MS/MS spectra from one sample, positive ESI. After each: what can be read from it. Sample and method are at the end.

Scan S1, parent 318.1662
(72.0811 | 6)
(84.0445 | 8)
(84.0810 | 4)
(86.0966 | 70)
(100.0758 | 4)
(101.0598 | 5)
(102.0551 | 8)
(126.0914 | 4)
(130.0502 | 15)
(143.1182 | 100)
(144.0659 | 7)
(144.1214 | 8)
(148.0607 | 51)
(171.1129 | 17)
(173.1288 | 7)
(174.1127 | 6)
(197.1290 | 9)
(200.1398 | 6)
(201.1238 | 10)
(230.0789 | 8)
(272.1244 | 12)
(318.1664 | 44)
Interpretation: C13H24N3O6+; most likely C13H23N3O6 as [M+H]+. No structure assigned. Retention 0.6 min.
Fragment ions: 318.1664 = C13H24N3O6+ (precursor) | 272.1244 = C11H18N3O5+ (loss of C2H6O) | 201.1238 = C9H17N2O3+ | 200.1398 = C9H18N3O2+ | 197.1290 = C10H17N2O2+ | 174.1127 = C8H16NO3+ | 173.1288 = C8H17N2O2+ | 171.1129 = C8H15N2O2+ | 148.0607 = C5H10NO4+ | 144.0659 = C6H10NO3+ | 143.1182 = C7H15N2O+ | 130.0502 = C5H8NO3+ | 126.0914 = C7H12NO+ | 102.0551 = C4H8NO2+ | 101.0598 = C5H9O2+ | 100.0758 = C5H10NO+ | 86.0966 = C5H12N+ | 84.0810 = C5H10N+ | 84.0445 = C4H6NO+ | 72.0811 = C4H10N+

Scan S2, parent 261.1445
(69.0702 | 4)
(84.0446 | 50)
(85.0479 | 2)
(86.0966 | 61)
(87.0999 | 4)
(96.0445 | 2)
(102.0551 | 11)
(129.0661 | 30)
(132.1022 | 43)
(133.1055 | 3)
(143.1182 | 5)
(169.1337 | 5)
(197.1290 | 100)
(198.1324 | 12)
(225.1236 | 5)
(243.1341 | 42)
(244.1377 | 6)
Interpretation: C11H21N2O5+; most likely C11H20N2O5 as [M+H]+. No structure assigned. Retention 0.6 min.
Fragment ions: 243.1341 = C11H19N2O4+ (loss of H2O) | 225.1236 = C11H17N2O3+ (loss of 2 H2O) | 197.1290 = C10H17N2O2+ (loss of CH2O2 + H2O) | 169.1337 = C9H17N2O+ (loss of C2H4O4) | 143.1182 = C7H15N2O+ | 132.1022 = C6H14NO2+ | 129.0661 = C5H9N2O2+ | 102.0551 = C4H8NO2+ | 86.0966 = C5H12N+ | 84.0446 = C4H6NO+
Possible structures for C11H20N2O5 [M+H]+ (probability): glutamylisoleucine, CCC(C)C(NC(=O)C(N)CCC(=O)O)C(=O)O: 0.43 | Glu-Leu, CC(C)CC(NC(=O)C(N)CCC(=O)O)C(=O)O: 0.03 | gamma-Glu-Ile, CCC(C)C(NC(=O)CCC(N)C(=O)O)C(=O)O: 0.03 | not listed: 0.51

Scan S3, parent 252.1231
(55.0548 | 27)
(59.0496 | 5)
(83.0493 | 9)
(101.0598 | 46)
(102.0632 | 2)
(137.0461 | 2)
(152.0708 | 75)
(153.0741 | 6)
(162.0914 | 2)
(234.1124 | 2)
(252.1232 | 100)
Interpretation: Composition C13H18NO4+; not identified further. Retention 0.6 min.
Fragment ions: 252.1232 = C13H18NO4+ (precursor) | 152.0708 = C8H10NO2+ | 101.0598 = C5H9O2+ | 83.0493 = C5H7O+ | 59.0496 = C3H7O+ | 55.0548 = C4H7+

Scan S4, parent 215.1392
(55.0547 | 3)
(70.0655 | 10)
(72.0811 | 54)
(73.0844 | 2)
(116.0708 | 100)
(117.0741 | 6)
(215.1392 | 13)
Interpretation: Putatively Valylproline (C10H18N2O3, [M+H]+): C(=O)(O)C1CCCN1C(=O)C(N)C(C)C. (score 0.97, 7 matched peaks). Retention 0.6 min.
Fragment ions: 215.1392 = C10H19N2O3+ (precursor) | 116.0708 = C5H10NO2+ from *N1CCCC1C(=O)O | 72.0811 = C4H10N+ valine immonium | 70.0655 = C4H8N+ pyrrolinium (proline/pyrrolidine immonium) | 55.0547 = C4H7+

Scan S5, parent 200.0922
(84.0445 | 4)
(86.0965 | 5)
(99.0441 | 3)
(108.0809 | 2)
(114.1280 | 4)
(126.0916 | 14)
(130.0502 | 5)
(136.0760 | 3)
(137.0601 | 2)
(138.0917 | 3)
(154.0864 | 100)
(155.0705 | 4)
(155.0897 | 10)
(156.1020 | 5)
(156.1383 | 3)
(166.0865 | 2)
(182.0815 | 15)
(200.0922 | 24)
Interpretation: Ion formula probably C9H14NO4+. Retention 0.6 min.
Fragment ions: 200.0922 = C9H14NO4+ (precursor) | 182.0815 = C9H12NO3+ (loss of H2O) | 156.1020 = C8H14NO2+ (loss of CO2) | 155.0705 = C8H11O3+ (loss of CH3NO) | 154.0864 = C8H12NO2+ (loss of CH2O2) | 130.0502 = C5H8NO3+ (loss of C4H6O) | 126.0916 = C7H12NO+ (loss of C2H2O3) | 86.0965 = C5H12N+ | 84.0445 = C4H6NO+

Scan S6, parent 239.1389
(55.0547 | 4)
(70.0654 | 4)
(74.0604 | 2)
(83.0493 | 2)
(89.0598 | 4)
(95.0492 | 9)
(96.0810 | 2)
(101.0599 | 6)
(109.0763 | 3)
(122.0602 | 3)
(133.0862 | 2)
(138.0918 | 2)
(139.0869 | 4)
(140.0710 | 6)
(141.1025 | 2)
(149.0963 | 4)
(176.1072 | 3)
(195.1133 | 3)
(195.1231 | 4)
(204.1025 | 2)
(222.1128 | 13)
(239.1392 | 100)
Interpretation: Ion formula probably C12H19N2O3+. Retention 0.6 min.
Fragment ions: 239.1392 = C12H19N2O3+ (precursor) | 222.1128 = C12H16NO3+ (loss of NH3) | 204.1025 = C12H14NO2+ (loss of H2O + NH3) | 195.1133 = C10H15N2O2+ (loss of C2H4O) | 176.1072 = C11H14NO+ (loss of CH5NO2) | 149.0963 = C10H13O+ (loss of C2H6N2O2) | 141.1025 = C7H13N2O+ (loss of C5H6O2) | 140.0710 = C7H10NO2+ (loss of C5H9NO) | 139.0869 = C7H11N2O+ | 138.0918 = C8H12NO+ | 122.0602 = C7H8NO+ | 109.0763 = C6H9N2+ | 101.0599 = C5H9O2+ | 96.0810 = C6H10N+ | 95.0492 = C6H7O+ | 83.0493 = C5H7O+ | 74.0604 = C3H8NO+ | 70.0654 = C4H8N+ | 55.0547 = C4H7+

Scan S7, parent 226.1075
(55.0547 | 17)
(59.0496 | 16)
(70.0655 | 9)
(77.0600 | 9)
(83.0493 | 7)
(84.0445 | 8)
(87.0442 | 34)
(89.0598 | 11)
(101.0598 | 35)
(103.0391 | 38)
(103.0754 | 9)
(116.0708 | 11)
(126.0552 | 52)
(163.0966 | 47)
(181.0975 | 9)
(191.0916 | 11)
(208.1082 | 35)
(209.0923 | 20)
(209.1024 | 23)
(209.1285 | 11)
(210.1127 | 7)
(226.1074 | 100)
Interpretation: C11H16NO4+; most likely C11H15NO4 as [M+H]+. No structure assigned. Retention 0.6 min.
Fragment ions: 226.1074 = C11H16NO4+ (precursor) | 126.0552 = C6H8NO2+ | 116.0708 = C5H10NO2+ | 103.0754 = C5H11O2+ | 103.0391 = C4H7O3+ | 101.0598 = C5H9O2+ | 89.0598 = C4H9O2+ | 87.0442 = C4H7O2+ | 84.0445 = C4H6NO+ | 83.0493 = C5H7O+ | 77.0600 = C3H9O2+ | 70.0655 = C4H8N+ | 59.0496 = C3H7O+ | 55.0547 = C4H7+

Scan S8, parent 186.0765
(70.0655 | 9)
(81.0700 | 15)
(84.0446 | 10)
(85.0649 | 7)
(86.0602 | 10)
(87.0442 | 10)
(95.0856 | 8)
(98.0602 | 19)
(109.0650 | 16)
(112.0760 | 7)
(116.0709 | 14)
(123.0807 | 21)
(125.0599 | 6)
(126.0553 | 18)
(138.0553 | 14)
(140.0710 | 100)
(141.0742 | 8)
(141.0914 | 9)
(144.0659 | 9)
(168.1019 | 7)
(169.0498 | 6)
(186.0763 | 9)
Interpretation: C8H12NO4+; most likely C8H11NO4 as [M+H]+. No structure assigned. Retention 0.6 min.
Fragment ions: 186.0763 = C8H12NO4+ (precursor) | 169.0498 = C8H9O4+ (loss of NH3) | 144.0659 = C6H10NO3+ (loss of C2H2O) | 140.0710 = C7H10NO2+ (loss of CH2O2) | 138.0553 = C7H8NO2+ (loss of CH4O2) | 126.0553 = C6H8NO2+ (loss of C2H4O2) | 125.0599 = C7H9O2+ (loss of CH3NO2) | 116.0709 = C5H10NO2+ (loss of C3H2O2) | 112.0760 = C6H10NO+ (loss of C2H2O3) | 109.0650 = C7H9O+ (loss of CH3NO3) | 98.0602 = C5H8NO+ (loss of C3H4O3) | 95.0856 = C7H11+ (loss of CHNO4) | 87.0442 = C4H7O2+ (loss of C4H5NO2) | 86.0602 = C4H8NO+ | 85.0649 = C5H9O+ | 84.0446 = C4H6NO+ | 81.0700 = C6H9+ | 70.0655 = C4H8N+

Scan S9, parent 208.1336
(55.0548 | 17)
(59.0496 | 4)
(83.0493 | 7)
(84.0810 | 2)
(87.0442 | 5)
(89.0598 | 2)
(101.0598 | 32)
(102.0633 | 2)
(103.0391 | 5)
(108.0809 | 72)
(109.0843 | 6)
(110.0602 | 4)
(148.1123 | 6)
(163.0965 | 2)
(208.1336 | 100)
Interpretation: Composition C12H18NO2+; not identified further. Retention 0.6 min.
Fragment ions: 208.1336 = C12H18NO2+ (precursor) | 148.1123 = C10H14N+ (loss of C2H4O2) | 110.0602 = C6H8NO+ (loss of C6H10O) | 108.0809 = C7H10N+ | 101.0598 = C5H9O2+ | 87.0442 = C4H7O2+ | 83.0493 = C5H7O+ | 59.0496 = C3H7O+ | 55.0548 = C4H7+

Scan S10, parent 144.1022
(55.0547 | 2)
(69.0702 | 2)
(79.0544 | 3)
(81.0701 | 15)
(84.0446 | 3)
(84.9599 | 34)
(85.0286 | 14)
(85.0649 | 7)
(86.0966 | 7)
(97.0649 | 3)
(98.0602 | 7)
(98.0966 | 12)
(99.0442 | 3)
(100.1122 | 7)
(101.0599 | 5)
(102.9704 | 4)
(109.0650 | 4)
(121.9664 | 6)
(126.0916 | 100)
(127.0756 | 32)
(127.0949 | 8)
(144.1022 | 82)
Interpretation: Composition C7H14NO2+; not identified further. Retention 0.6 min.
Fragment ions: 144.1022 = C7H14NO2+ (precursor) | 127.0756 = C7H11O2+ (loss of NH3) | 126.0916 = C7H12NO+ (loss of H2O) | 109.0650 = C7H9O+ (loss of H2O + NH3) | 101.0599 = C5H9O2+ (loss of C2H5N) | 100.1122 = C6H14N+ (loss of CO2) | 98.0966 = C6H12N+ (loss of CH2O2) | 98.0602 = C5H8NO+ (loss of C2H6O) | 86.0966 = C5H12N+ (loss of C2H2O2) | 85.0649 = C5H9O+ (loss of C2H5NO) | 85.0286 = C4H5O2+ (loss of C3H9N) | 81.0701 = C6H9+ (loss of CH5NO2)

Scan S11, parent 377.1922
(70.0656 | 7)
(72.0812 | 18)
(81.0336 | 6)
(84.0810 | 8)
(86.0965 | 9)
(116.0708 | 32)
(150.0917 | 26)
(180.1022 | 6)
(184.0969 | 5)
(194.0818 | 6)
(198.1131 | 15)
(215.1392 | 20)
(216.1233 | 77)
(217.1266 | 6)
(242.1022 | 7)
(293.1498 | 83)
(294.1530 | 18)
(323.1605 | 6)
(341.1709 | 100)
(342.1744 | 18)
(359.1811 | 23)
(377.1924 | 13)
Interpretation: C16H29N2O8+; most likely C16H28N2O8 as [M+H]+. No structure assigned. Retention 0.7 min.
Fragment ions: 377.1924 = C16H29N2O8+ (precursor) | 359.1811 = C16H27N2O7+ (loss of H2O) | 341.1709 = C16H25N2O6+ (loss of 2 H2O) | 323.1605 = C16H23N2O5+ (loss of 3 H2O) | 293.1498 = C15H21N2O4+ (loss of CH8O4) | 242.1022 = C11H16NO5+ | 216.1233 = C10H18NO4+ | 215.1392 = C10H19N2O3+ | 198.1131 = C10H16NO3+ | 194.0818 = C10H12NO3+ | 184.0969 = C9H14NO3+ | 180.1022 = C10H14NO2+ | 150.0917 = C9H12NO+ | 116.0708 = C5H10NO2+ | 86.0965 = C5H12N+ | 84.0810 = C5H10N+ | 81.0336 = C5H5O+ | 72.0812 = C4H10N+ | 70.0656 = C4H8N+
Possible structures for C16H28N2O8 [M+H]+ (probability): CC(C)C(NCC(=O)C(O)C(O)C(O)CO)C(=O)N1CCCC1C(=O)O (in silico): 0.09 | CC(C)C(NCC1(O)OC(CO)C(O)C1O)C(=O)N1CCCC1C(=O)O (in silico): 0.05 | not listed: 0.86

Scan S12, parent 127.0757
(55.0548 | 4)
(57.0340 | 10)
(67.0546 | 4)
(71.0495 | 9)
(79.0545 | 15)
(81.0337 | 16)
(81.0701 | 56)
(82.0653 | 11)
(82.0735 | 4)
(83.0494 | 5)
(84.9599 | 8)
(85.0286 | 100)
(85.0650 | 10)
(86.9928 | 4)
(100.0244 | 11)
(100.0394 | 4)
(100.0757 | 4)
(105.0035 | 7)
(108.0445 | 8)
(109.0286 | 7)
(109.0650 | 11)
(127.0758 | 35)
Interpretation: Composition C7H11O2+; not identified further. Retention 0.7 min.
Fragment ions: 127.0758 = C7H11O2+ (precursor) | 109.0650 = C7H9O+ (loss of H2O) | 85.0650 = C5H9O+ (loss of C2H2O) | 85.0286 = C4H5O2+ (loss of C3H6) | 83.0494 = C5H7O+ (loss of C2H4O) | 81.0701 = C6H9+ (loss of CH2O2) | 81.0337 = C5H5O+ (loss of C2H6O) | 79.0545 = C6H7+ (loss of CH4O2) | 71.0495 = C4H7O+ (loss of C3H4O) | 67.0546 = C5H7+ (loss of C2H4O2) | 57.0340 = C3H5O+ (loss of C4H6O) | 55.0548 = C4H7+ (loss of C3H4O2)

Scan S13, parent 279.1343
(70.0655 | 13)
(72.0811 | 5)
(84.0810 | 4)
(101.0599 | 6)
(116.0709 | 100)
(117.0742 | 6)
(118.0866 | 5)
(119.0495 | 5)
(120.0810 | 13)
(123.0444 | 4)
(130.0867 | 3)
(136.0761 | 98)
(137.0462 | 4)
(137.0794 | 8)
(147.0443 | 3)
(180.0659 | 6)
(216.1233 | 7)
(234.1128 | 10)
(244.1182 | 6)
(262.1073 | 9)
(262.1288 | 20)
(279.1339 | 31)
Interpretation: Tentative: tyrosyl-proline (C14H18N2O4, [M+H]+), NC(Cc1ccc(O)cc1)C(=O)N1CCCC1C(=O)O, or a close isomer. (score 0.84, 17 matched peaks). Retention 0.7 min.
Fragment ions: 279.1339 = C14H19N2O4+ (precursor) | 262.1073 = C14H16NO4+ (loss of NH3) | 234.1128 = C13H16NO3+ (loss of CH3NO) | 147.0443 = C9H7O2+ | 136.0761 = C8H10NO+ | 120.0810 = C8H10N+ | 119.0495 = C8H7O+ | 116.0709 = C5H10NO2+ | 84.0810 = C5H10N+ | 72.0811 = C4H10N+ | 70.0655 = C4H8N+

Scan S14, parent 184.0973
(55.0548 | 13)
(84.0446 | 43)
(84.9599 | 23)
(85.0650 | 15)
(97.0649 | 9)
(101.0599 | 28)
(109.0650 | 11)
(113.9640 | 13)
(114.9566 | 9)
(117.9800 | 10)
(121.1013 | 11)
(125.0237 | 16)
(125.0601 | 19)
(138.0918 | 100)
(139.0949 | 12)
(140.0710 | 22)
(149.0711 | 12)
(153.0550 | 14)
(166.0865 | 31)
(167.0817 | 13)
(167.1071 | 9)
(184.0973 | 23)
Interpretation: Composition C9H14NO3+; not identified further. Retention 0.7 min.
Fragment ions: 184.0973 = C9H14NO3+ (precursor) | 166.0865 = C9H12NO2+ (loss of H2O) | 153.0550 = C8H9O3+ (loss of CH5N) | 140.0710 = C7H10NO2+ (loss of C2H4O) | 138.0918 = C8H12NO+ (loss of CH2O2) | 125.0601 = C7H9O2+ (loss of C2H5NO) | 125.0237 = C6H5O3+ (loss of C3H9N) | 109.0650 = C7H9O+ (loss of C2H5NO2) | 101.0599 = C5H9O2+ (loss of C4H5NO) | 97.0649 = C6H9O+ (loss of C3H5NO2) | 85.0650 = C5H9O+ (loss of C4H5NO2) | 84.0446 = C4H6NO+ | 55.0548 = C4H7+

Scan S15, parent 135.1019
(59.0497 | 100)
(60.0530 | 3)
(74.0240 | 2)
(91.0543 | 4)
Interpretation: C6H15O3+; most likely C6H14O3 as [M+H]+. No structure assigned. Retention 0.7 min.
Fragment ions: 59.0497 = C3H7O+ (loss of C3H8O2)
Possible structures for C6H14O3 [M+H]+ (probability): Diglyme, COCCOCCOC: 0.44 | poly(propylene glycol) macromolecule, CC(O)COC(C)CO: 0.04 | not listed: 0.52

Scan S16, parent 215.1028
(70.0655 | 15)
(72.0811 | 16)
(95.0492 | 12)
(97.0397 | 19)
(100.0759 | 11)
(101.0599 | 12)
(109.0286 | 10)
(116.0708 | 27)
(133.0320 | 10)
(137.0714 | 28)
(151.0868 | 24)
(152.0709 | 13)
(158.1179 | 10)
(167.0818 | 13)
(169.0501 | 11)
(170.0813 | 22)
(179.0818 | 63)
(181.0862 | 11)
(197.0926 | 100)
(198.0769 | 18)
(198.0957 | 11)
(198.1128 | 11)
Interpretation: C9H15N2O4+; most likely C9H14N2O4 as [M+H]+. No structure assigned. Retention 0.7 min.
Fragment ions: 198.0769 = C9H12NO4+ (loss of NH3) | 197.0926 = C9H13N2O3+ (loss of H2O) | 179.0818 = C9H11N2O2+ (loss of 2 H2O) | 170.0813 = C8H12NO3+ (loss of CH3NO) | 169.0501 = C8H9O4+ (loss of CH6N2) | 167.0818 = C8H11N2O2+ (loss of CH4O2) | 152.0709 = C8H10NO2+ (loss of CH5NO2) | 151.0868 = C8H11N2O+ (loss of CH2O2 + H2O) | 137.0714 = C7H9N2O+ (loss of C2H6O3) | 116.0708 = C5H10NO2+ (loss of C4H5NO2) | 109.0286 = C6H5O2+ | 101.0599 = C5H9O2+ | 100.0759 = C5H10NO+ | 97.0397 = C4H5N2O+ | 95.0492 = C6H7O+ | 72.0811 = C4H10N+ | 70.0655 = C4H8N+
Possible structures for C9H14N2O4 [M+H]+ (probability): O=C(O)CCCC1OCC2NC(=O)NC21 (in silico): 0.09 | O=C1NC(O)C=CN1C1CCC(CO)O1: 0.04 | O=C(O)CCC1(C2CC2)NC(O)NC1=O: 0.03 | not listed: 0.84

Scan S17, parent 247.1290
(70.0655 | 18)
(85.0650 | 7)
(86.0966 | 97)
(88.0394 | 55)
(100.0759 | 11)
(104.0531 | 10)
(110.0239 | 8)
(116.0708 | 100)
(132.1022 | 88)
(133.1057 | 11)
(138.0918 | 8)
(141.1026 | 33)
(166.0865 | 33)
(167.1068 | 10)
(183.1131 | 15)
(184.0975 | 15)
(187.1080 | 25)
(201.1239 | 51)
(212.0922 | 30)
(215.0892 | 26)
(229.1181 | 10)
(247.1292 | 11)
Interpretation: Composition C10H19N2O5+; not identified further. Retention 0.7 min.
Fragment ions: 247.1292 = C10H19N2O5+ (precursor) | 229.1181 = C10H17N2O4+ (loss of H2O) | 212.0922 = C10H14NO4+ (loss of H2O + NH3) | 201.1239 = C9H17N2O3+ (loss of CH2O2) | 187.1080 = C8H15N2O3+ (loss of C2H4O2) | 184.0975 = C9H14NO3+ (loss of CH5NO2) | 183.1131 = C9H15N2O2+ (loss of CH2O2 + H2O) | 166.0865 = C9H12NO2+ (loss of CH7NO3) | 141.1026 = C7H13N2O+ | 138.0918 = C8H12NO+ | 132.1022 = C6H14NO2+ | 116.0708 = C5H10NO2+ | 110.0239 = C5H4NO2+ | 100.0759 = C5H10NO+ | 88.0394 = C3H6NO2+ | 86.0966 = C5H12N+ | 85.0650 = C5H9O+ | 70.0655 = C4H8N+

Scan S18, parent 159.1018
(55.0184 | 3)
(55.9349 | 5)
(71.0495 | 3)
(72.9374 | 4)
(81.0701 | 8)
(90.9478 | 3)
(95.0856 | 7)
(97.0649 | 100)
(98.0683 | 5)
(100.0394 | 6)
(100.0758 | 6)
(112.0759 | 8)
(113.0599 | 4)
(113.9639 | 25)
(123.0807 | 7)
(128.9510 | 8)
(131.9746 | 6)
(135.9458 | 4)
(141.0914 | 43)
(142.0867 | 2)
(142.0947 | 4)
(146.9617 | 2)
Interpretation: C8H15O3+; most likely C8H14O3 as [M+H]+. No structure assigned. Retention 0.7 min.
Fragment ions: 141.0914 = C8H13O2+ (loss of H2O) | 123.0807 = C8H11O+ (loss of 2 H2O) | 97.0649 = C6H9O+ (loss of C2H6O2) | 95.0856 = C7H11+ (loss of CH2O2 + H2O) | 81.0701 = C6H9+ (loss of C2H6O3)

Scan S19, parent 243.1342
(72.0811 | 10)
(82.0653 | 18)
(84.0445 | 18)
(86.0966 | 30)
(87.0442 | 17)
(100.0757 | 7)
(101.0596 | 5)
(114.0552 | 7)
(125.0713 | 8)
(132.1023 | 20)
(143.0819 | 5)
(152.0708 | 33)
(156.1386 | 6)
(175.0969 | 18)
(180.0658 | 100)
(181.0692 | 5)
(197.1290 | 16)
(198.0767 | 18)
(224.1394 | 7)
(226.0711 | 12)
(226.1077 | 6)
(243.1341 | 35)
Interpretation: Composition C11H19N2O4+; not identified further. Retention 0.7 min.
Fragment ions: 243.1341 = C11H19N2O4+ (precursor) | 226.1077 = C11H16NO4+ (loss of NH3) | 198.0767 = C9H12NO4+ (loss of C2H7N) | 197.1290 = C10H17N2O2+ (loss of CH2O2) | 180.0658 = C9H10NO3+ (loss of C2H9NO) | 175.0969 = C8H15O4+ (loss of C3H4N2) | 156.1386 = C9H18NO+ (loss of C2HNO3) | 152.0708 = C8H10NO2+ (loss of C3H9NO2) | 143.0819 = C6H11N2O2+ | 132.1023 = C6H14NO2+ | 125.0713 = C6H9N2O+ | 114.0552 = C5H8NO2+ | 101.0596 = C5H9O2+ | 100.0757 = C5H10NO+ | 87.0442 = C4H7O2+ | 86.0966 = C5H12N+ | 84.0445 = C4H6NO+ | 82.0653 = C5H8N+ | 72.0811 = C4H10N+

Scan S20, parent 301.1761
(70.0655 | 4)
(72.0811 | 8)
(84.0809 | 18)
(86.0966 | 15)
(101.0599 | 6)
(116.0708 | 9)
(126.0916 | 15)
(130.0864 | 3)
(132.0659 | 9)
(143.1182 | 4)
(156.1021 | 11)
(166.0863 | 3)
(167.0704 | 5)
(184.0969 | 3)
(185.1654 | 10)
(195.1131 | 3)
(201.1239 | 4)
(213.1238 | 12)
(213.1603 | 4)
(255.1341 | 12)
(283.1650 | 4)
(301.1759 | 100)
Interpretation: Composition C14H25N2O5+; not identified further. Retention 0.8 min.
Fragment ions: 301.1759 = C14H25N2O5+ (precursor) | 283.1650 = C14H23N2O4+ (loss of H2O) | 255.1341 = C12H19N2O4+ (loss of C2H6O) | 213.1603 = C11H21N2O2+ (loss of C3H4O3) | 213.1238 = C10H17N2O3+ (loss of C4H8O2) | 201.1239 = C9H17N2O3+ | 195.1131 = C10H15N2O2+ | 185.1654 = C10H21N2O+ | 184.0969 = C9H14NO3+ | 167.0704 = C9H11O3+ | 166.0863 = C9H12NO2+ | 156.1021 = C8H14NO2+ | 143.1182 = C7H15N2O+ | 132.0659 = C5H10NO3+ | 130.0864 = C6H12NO2+ | 126.0916 = C7H12NO+ | 116.0708 = C5H10NO2+ | 101.0599 = C5H9O2+ | 86.0966 = C5H12N+ | 84.0809 = C5H10N+ | 72.0811 = C4H10N+ | 70.0655 = C4H8N+

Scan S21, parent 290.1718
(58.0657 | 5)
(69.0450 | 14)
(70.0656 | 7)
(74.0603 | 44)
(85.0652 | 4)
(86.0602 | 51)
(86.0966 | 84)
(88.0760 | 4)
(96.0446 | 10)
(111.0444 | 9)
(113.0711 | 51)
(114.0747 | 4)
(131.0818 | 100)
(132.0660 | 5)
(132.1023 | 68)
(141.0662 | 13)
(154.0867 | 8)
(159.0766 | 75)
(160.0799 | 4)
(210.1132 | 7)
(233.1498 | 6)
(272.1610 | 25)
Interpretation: C12H24N3O5+; most likely C12H23N3O5 as [M+H]+. No structure assigned. Retention 0.8 min.
Fragment ions: 272.1610 = C12H22N3O4+ (loss of H2O) | 233.1498 = C10H21N2O4+ (loss of C2H3NO) | 210.1132 = C11H16NO3+ (loss of CH8N2O2) | 159.0766 = C6H11N2O3+ | 154.0867 = C8H12NO2+ | 141.0662 = C6H9N2O2+ | 132.1023 = C6H14NO2+ | 132.0660 = C5H10NO3+ | 131.0818 = C5H11N2O2+ | 113.0711 = C5H9N2O+ | 111.0444 = C6H7O2+ | 96.0446 = C5H6NO+ | 88.0760 = C4H10NO+ | 86.0966 = C5H12N+ | 86.0602 = C4H8NO+ | 85.0652 = C5H9O+ | 74.0603 = C3H8NO+ | 70.0656 = C4H8N+ | 69.0450 = C3H5N2+ | 58.0657 = C3H8N+
Possible structures for C12H23N3O5 [M+H]+ (probability): Gly-Thr-Leu, CC(C)CC(NC(=O)C(NC(=O)CN)C(C)O)C(=O)O: 0.12 | Ser-Ala-Leu, CC(C)CC(NC(=O)C(C)NC(=O)C(N)CO)C(=O)O: 0.03 | not listed: 0.85

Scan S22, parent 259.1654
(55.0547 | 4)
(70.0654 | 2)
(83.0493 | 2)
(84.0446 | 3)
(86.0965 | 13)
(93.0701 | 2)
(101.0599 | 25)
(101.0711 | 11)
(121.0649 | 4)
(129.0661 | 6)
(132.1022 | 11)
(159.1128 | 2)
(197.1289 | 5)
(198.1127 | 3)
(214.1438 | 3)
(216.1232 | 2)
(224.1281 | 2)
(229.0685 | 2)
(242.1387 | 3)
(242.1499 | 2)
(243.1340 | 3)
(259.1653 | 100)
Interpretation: Composition C12H23N2O4+; not identified further. Retention 0.8 min.
Fragment ions: 259.1653 = C12H23N2O4+ (precursor) | 243.1340 = C11H19N2O4+ (loss of CH4) | 242.1387 = C12H20NO4+ (loss of NH3) | 224.1281 = C12H18NO3+ (loss of H2O + NH3) | 216.1232 = C10H18NO4+ (loss of C2H5N) | 214.1438 = C11H20NO3+ (loss of CH3NO) | 198.1127 = C10H16NO3+ (loss of C2H7NO) | 197.1289 = C10H17N2O2+ (loss of C2H6O2) | 159.1128 = C7H15N2O2+ | 132.1022 = C6H14NO2+ | 129.0661 = C5H9N2O2+ | 121.0649 = C8H9O+ | 101.0711 = C4H9N2O+ | 101.0599 = C5H9O2+ | 93.0701 = C7H9+ | 86.0965 = C5H12N+ | 84.0446 = C4H6NO+ | 83.0493 = C5H7O+ | 70.0654 = C4H8N+ | 55.0547 = C4H7+

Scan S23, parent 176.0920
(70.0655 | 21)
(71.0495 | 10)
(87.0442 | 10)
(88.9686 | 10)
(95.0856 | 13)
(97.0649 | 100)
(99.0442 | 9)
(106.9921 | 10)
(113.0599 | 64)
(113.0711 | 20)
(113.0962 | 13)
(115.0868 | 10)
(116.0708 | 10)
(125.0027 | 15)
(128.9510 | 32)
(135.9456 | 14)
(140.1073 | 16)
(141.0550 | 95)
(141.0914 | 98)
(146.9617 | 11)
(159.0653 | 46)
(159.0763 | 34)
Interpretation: Composition C7H14NO4+; not identified further. May be an in-source fragment. Retention 0.8 min.
Fragment ions: 159.0653 = C7H11O4+ (loss of NH3) | 141.0550 = C7H9O3+ (loss of H2O + NH3) | 113.0599 = C6H9O2+ (loss of CH5NO2) | 99.0442 = C5H7O2+ (loss of C2H7NO2) | 97.0649 = C6H9O+ (loss of CH5NO3) | 87.0442 = C4H7O2+ (loss of C3H7NO2) | 71.0495 = C4H7O+

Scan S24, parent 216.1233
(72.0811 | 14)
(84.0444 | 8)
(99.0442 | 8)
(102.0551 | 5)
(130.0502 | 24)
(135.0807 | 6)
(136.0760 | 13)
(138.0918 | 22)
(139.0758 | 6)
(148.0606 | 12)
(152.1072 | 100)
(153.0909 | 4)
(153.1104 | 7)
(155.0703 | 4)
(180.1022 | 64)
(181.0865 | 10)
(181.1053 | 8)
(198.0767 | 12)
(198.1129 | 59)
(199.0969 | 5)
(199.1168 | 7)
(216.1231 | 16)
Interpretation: Composition C10H18NO4+; not identified further. Retention 0.8 min.
Fragment ions: 216.1231 = C10H18NO4+ (precursor) | 199.0969 = C10H15O4+ (loss of NH3) | 198.1129 = C10H16NO3+ (loss of H2O) | 181.0865 = C10H13O3+ (loss of H2O + NH3) | 180.1022 = C10H14NO2+ (loss of 2 H2O) | 155.0703 = C8H11O3+ (loss of C2H7NO) | 153.0909 = C9H13O2+ (loss of CH5NO2) | 152.1072 = C9H14NO+ (loss of CH2O2 + H2O) | 148.0606 = C5H10NO4+ (loss of C5H8) | 139.0758 = C8H11O2+ (loss of C2H7NO2) | 138.0918 = C8H12NO+ (loss of C2H6O3) | 136.0760 = C8H10NO+ (loss of C2H8O3) | 135.0807 = C9H11O+ (loss of CH7NO3) | 130.0502 = C5H8NO3+ (loss of C5H10O) | 102.0551 = C4H8NO2+ | 99.0442 = C5H7O2+ | 84.0444 = C4H6NO+ | 72.0811 = C4H10N+

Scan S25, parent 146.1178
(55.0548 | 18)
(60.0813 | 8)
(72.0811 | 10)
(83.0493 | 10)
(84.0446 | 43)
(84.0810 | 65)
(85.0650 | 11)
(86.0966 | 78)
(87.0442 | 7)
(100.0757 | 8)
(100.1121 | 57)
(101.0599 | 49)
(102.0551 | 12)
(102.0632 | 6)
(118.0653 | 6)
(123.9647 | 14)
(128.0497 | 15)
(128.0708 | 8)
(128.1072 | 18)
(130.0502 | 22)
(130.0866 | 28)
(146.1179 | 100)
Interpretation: Composition C7H16NO2+; not identified further. Retention 0.8 min.
Fragment ions: 146.1179 = C7H16NO2+ (precursor) | 130.0866 = C6H12NO2+ (loss of CH4) | 128.1072 = C7H14NO+ (loss of H2O) | 102.0551 = C4H8NO2+ (loss of C3H8) | 101.0599 = C5H9O2+ (loss of C2H7N) | 100.1121 = C6H14N+ (loss of CH2O2) | 100.0757 = C5H10NO+ (loss of C2H6O) | 87.0442 = C4H7O2+ (loss of C3H9N) | 86.0966 = C5H12N+ (loss of C2H4O2) | 85.0650 = C5H9O+ (loss of C2H7NO) | 84.0810 = C5H10N+ (loss of C2H6O2) | 84.0446 = C4H6NO+ (loss of C3H10O) | 83.0493 = C5H7O+ (loss of C2H9NO) | 72.0811 = C4H10N+ (loss of C3H6O2) | 60.0813 = C3H10N+ (loss of C4H6O2) | 55.0548 = C4H7+ (loss of C3H9NO2)

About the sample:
Source: Homo sapiens
MS platform: Q Exactive
Study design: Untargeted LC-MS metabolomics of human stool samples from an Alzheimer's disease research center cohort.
Material: stool
Dataset: U19 Stanford ADRC Samples
